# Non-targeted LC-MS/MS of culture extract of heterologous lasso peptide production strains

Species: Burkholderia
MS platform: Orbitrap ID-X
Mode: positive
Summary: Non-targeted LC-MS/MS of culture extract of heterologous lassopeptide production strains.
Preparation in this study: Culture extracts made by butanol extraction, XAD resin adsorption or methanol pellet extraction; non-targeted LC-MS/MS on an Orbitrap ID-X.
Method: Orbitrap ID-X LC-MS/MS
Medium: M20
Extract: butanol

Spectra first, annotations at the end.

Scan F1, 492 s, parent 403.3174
70.0650:371 (C4H8N+)
81.0698:32
95.0853:33
115.0864:999 (C5H11N2O+)
116.0705:224 (C5H10NO2+)
133.0974:127 (C5H13N2O2+)
349.2855:58 (C21H37N2O2+ (3 H2O lost))
367.2975:47
Scan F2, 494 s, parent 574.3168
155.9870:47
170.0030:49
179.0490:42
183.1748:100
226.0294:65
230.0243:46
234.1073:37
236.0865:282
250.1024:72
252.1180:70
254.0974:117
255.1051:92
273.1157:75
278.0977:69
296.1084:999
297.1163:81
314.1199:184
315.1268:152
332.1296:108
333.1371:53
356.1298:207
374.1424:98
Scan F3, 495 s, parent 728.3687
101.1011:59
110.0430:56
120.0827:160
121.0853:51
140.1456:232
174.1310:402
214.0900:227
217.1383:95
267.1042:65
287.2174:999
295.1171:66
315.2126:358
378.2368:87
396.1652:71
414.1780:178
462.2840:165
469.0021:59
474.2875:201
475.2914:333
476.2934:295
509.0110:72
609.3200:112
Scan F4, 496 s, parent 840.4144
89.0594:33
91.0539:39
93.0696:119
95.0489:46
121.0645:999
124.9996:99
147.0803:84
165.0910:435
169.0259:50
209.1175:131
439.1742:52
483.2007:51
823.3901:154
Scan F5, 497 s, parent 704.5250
81.0710:103
83.0867:58
95.0869:139
97.1026:40
109.1028:63
121.1031:41
123.1188:33
135.1189:40
294.2854:43
563.5148:999 (C33H72O4P+)
Scan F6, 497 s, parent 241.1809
55.0541:344 (C4H7+)
57.0334:57 (C3H5O+)
57.0698:999 (C4H9+)
67.0541:356 (C5H7+)
69.0697:186 (C5H9+)
79.0540:268 (C6H7+)
81.0698:349 (C6H9+)
83.0490:89 (C5H7O+)
83.0855:83 (C6H11+)
85.1010:52 (C6H13+)
91.0544:64 (C7H7+)
93.0698:292 (C7H9+)
95.0487:52
95.0853:300 (C7H11+)
97.0648:73 (C6H9O+)
107.0855:194 (C8H11+)
109.1011:255 (C8H13+)
121.1012:106 (C9H13+)
125.0605:54
141.0906:58
223.1694:69
224.2004:57
Scan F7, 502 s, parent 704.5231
81.0710:105
83.0866:64
95.0868:139
97.1025:37
109.1027:67
121.1029:37
135.1188:42
294.2849:41
563.5142:999 (C33H72O4P+)
Scan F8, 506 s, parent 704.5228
81.0710:102
83.0867:59
95.0869:136
97.1025:38
109.1028:65
121.1030:38
123.1188:30
135.1189:45
294.2850:41
563.5145:999 (C33H72O4P+)
Scan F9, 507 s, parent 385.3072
70.0650:423 (C4H8N+)
97.0760:30 (C5H9N2+)
115.0866:999 (C5H11N2O+)
116.0706:118 (C5H10NO2+)
133.0975:30 (C5H13N2O2+)
Scan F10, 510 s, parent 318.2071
79.0546:55 (C6H7+)
81.0703:262 (C6H9+)
91.0548:90 (C7H7+)
93.0705:192 (C7H9+)
95.0494:63 (C6H7O+)
95.0861:97 (C7H11+)
97.0654:56 (C6H9O+)
98.0606:999 (C5H8NO+)
99.0445:83 (C5H7O2+)
105.0706:127 (C8H9+)
107.0863:123 (C8H11+)
109.0653:76 (C7H9O+)
119.0864:130 (C9H11+)
121.1020:130 (C9H13+)
131.0866:60
133.1024:78
145.1024:221
154.0878:75
159.1181:97
192.1389:56 (C12H18NO+)
208.1351:75
318.2104:192
Scan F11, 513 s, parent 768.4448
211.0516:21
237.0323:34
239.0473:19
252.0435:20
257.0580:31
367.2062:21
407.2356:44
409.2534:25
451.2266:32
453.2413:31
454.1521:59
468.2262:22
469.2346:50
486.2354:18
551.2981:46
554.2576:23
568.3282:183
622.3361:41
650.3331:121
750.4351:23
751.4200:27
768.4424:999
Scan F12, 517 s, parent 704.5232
81.0710:102
83.0867:61
95.0869:136
97.1026:40
109.1028:66
121.1030:35
135.1189:40
294.2850:39
563.5146:999 (C33H72O4P+)
Scan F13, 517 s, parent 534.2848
81.0700:73 (C6H9+)
83.0855:200 (C6H11+)
95.0857:69 (C7H11+)
97.1012:152 (C7H13+)
109.1010:75 (C8H13+)
111.1174:74 (C8H15+)
116.0164:286 (C4H6NOS+)
121.1011:150 (C9H13+)
129.0657:75 (C5H9N2O2+)
135.1168:131 (C10H15+)
144.0113:282 (C5H6NO2S+)
162.0222:999 (C5H8NO3S+)
191.1795:146 (C14H23+)
209.1905:948 (C14H25O+)
284.2058:258
302.2160:689 (C16H32NO2S+)
312.2002:63 (C17H30NO2S+)
370.2062:138 (C19H32NO4S+)
387.2331:61
388.2170:170 (C19H34NO5S+)
405.2433:298 (C19H37N2O5S+)
459.2549:146
Scan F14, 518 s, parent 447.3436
68.0493:238 (C4H6N+)
70.0650:632 (C4H8N+)
74.0599:425 (C3H8NO+)
81.0334:251 (C5H5O+)
86.0599:383 (C4H8NO+)
88.0755:154 (C4H10NO+)
112.0755:161 (C6H10NO+)
128.0703:169 (C6H10NO2+)
140.1433:709 (C9H18N+)
141.1466:324
148.0756:614 (C9H10NO+)
166.0862:484 (C9H12NO2+)
253.2274:179 (C15H29N2O+)
254.2307:262
268.2635:999 (C17H34NO+)
297.2902:550 (C18H37N2O+)
298.2743:143 (C18H36NO2+)
315.3008:233 (C18H39N2O2+)
339.3001:151 (C20H39N2O2+)
357.3109:157 (C20H41N2O3+ (C3H6O3 lost))
393.3112:467 (C23H41N2O3+ (3 H2O lost))
411.3213:166 (C23H43N2O4+ (2 H2O lost))
Scan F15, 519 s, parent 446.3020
72.0805:55 (C4H10N+)
84.0804:40 (C5H10N+)
140.1431:999 (C9H18N+)
253.2275:511 (C15H29N2O+)
281.2227:124 (C16H29N2O2+)
333.2175:42 (C19H29N2O3+)
Scan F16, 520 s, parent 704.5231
81.0709:103
83.0866:57
95.0868:135
97.1025:40
109.1027:65
121.1029:36
135.1188:40
294.2847:42
563.4055:30
563.5141:999 (C33H72O4P+)
Scan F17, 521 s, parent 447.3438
68.0495:197 (C4H6N+)
70.0651:680 (C4H8N+)
74.0600:271 (C3H8NO+)
81.0334:135 (C5H5O+)
86.0600:266 (C4H8NO+)
88.0756:156 (C4H10NO+)
120.0807:121 (C8H10N+)
126.0549:212 (C6H8NO2+)
136.0757:256 (C8H10NO+)
144.0655:212 (C6H10NO3+)
148.0756:709 (C9H10NO+)
166.0862:533 (C9H12NO2+)
184.0968:155 (C9H14NO3+)
268.2635:999 (C17H34NO+)
280.2636:188 (C18H34NO+)
297.2902:355 (C18H37N2O+)
298.2744:155 (C18H36NO2+)
315.3004:112 (C18H39N2O2+)
381.3111:189 (C22H41N2O3+ (CH6O3 lost))
393.3115:439 (C23H41N2O3+ (3 H2O lost))
411.3214:194 (C23H43N2O4+ (2 H2O lost))
447.3421:119 (C23H47N2O6+ (precursor))
Scan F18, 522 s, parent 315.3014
58.0649:300 (C3H8N+)
70.0648:999 (C4H8N+)
88.0753:269 (C4H10NO+)
268.2637:566 (C17H34NO+ (CH5NO lost))
297.2904:125 (C18H37N2O+ (H2O lost))
298.2743:30
Scan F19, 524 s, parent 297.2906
57.0698:140 (C4H9+)
58.0650:793 (C3H8N+)
67.0543:39
69.0699:38
70.0650:999 (C4H8N+)
71.0853:36
81.0697:51 (C6H9+)
88.0756:138 (C4H10NO+)
95.0852:53 (C7H11+)
268.2645:617 (C17H34NO+ (CH3N lost))
297.2904:59 (C18H37N2O+ (precursor))
Scan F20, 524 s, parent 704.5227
81.0710:101
83.0866:66
95.0868:129
97.1025:37
109.1027:68
121.1029:36
135.1189:44
294.2849:45
563.5143:999 (C33H72O4P+)
Scan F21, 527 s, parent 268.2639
55.0543:41 (C4H7+)
57.0698:219 (C4H9+)
58.0650:999 (C3H8N+)
67.0542:40 (C5H7+)
69.0696:38
71.0853:51 (C5H11+)
81.0696:40
95.0852:53 (C7H11+)
136.0618:148
268.2647:145 (C17H34NO+ (precursor))
Scan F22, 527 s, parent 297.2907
57.0697:143 (C4H9+)
58.0649:845 (C3H8N+)
67.0540:32
70.0648:999 (C4H8N+)
71.0852:55 (C5H11+)
81.0696:32
88.0753:162 (C4H10NO+)
95.0852:48 (C7H11+)
268.2639:674 (C17H34NO+ (CH3N lost))
297.2900:37 (C18H37N2O+ (precursor))
Scan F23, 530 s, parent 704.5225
81.0710:105
83.0867:58
95.0869:137
97.1026:39
109.1028:66
121.1030:39
135.1189:42
294.2851:39
563.5146:999 (C33H72O4P+)
Scan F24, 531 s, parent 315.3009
58.0652:288 (C3H8N+)
70.0651:999 (C4H8N+)
87.0917:32
88.0757:295 (C4H10NO+)
268.2642:786 (C17H34NO+ (CH5NO lost))
297.2907:185 (C18H37N2O+ (H2O lost))
298.2749:47 (C18H36NO2+ (NH3 lost))
Scan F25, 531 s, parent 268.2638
57.0699:225 (C4H9+)
58.0651:999 (C3H8N+)
71.0855:70 (C5H11+)
95.0855:45 (C7H11+)
268.2651:141 (C17H34NO+ (precursor))

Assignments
F1 (403.3174): Ion C21H43N2O5+, likely [M+H]+ of C21H42N2O5; structure open. Likely class: Carboxylic acids and derivatives.
Chance of each structure for C21H42N2O5 [M+H]+: CCCCCCCCCCCCCC(O)C(O)C(=O)NC(CCCN)C(=O)O (in silico): 13% | NCCCC(NC(=O)CC(O)CCCCCCCCCCCCCO)C(=O)O (in silico): 7% | something else: 80%
F2 (574.3168): Unassigned.
F3 (728.3687): Not annotated.
F4 (840.4144): Not annotated.
F5 (704.5250): The ion is C38H75NO8P+.
F6 (241.1809): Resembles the [M+H-H2O]+ spectrum of MG 12:0 (m/z 257.2111); the precursor differs by -CH4. Ion formula C14H25O3+. The scaffold is a hypothesis.
F7 (704.5231): The ion is C38H75NO8P+.
F8 (704.5228): The ion is C38H75NO8P+. Likely class: Glycerophospholipids.
F9 (385.3072): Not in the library, but it fragments like FA 16:1 amide of ornithine offset by +15.9949 = +O. That gives C21H40N2O4 ([M+H]+). Probably an extra oxygen (hydroxylated or oxidized form); the site is not known.
F10 (318.2071): The ion is C19H28NO3+.
F11 (768.4448): Not annotated.
F12 (704.5232): The ion is C38H75NO8P+. Likely class: Glycerophospholipids.
F13 (534.2848): Ion C24H44N3O8S+, likely [M+H]+ of C24H43N3O8S; structure open.
Chance of each structure for C24H43N3O8S [M+H]+: CCCCCCCCCCCC(CC(=O)O)SCC(NC(=O)CCC(N)C(=O)O)C(=O)NCC(=O)O (in silico): 13% | CCCCCCCCCCC(O)C(CC=O)SCC(NC(=O)CCC(N)C(=O)O)C(=O)NCC(=O)O: 6% | something else: 81%
F14 (447.3436): Ion C23H47N2O6+, likely [M+H]+ of C23H46N2O6; structure open.
F15 (446.3020): The ion is C25H40N3O4+.
F16 (704.5231): The ion is C38H75NO8P+.
F17 (447.3438): Ion C23H47N2O6+, likely [M+H]+ of C23H46N2O6; structure open.
F18 (315.3014): The ion is C18H39N2O2+.
F19 (297.2906): The ion is C18H37N2O+.
F20 (704.5227): The ion is C38H75NO8P+. Likely class: Glycerophospholipids.
F21 (268.2639): The ion is C17H34NO+.
F22 (297.2907): The ion is C18H37N2O+.
F23 (704.5225): The ion is C38H75NO8P+.
F24 (315.3009): The ion is C18H39N2O2+.
F25 (268.2638): The ion is C17H34NO+.
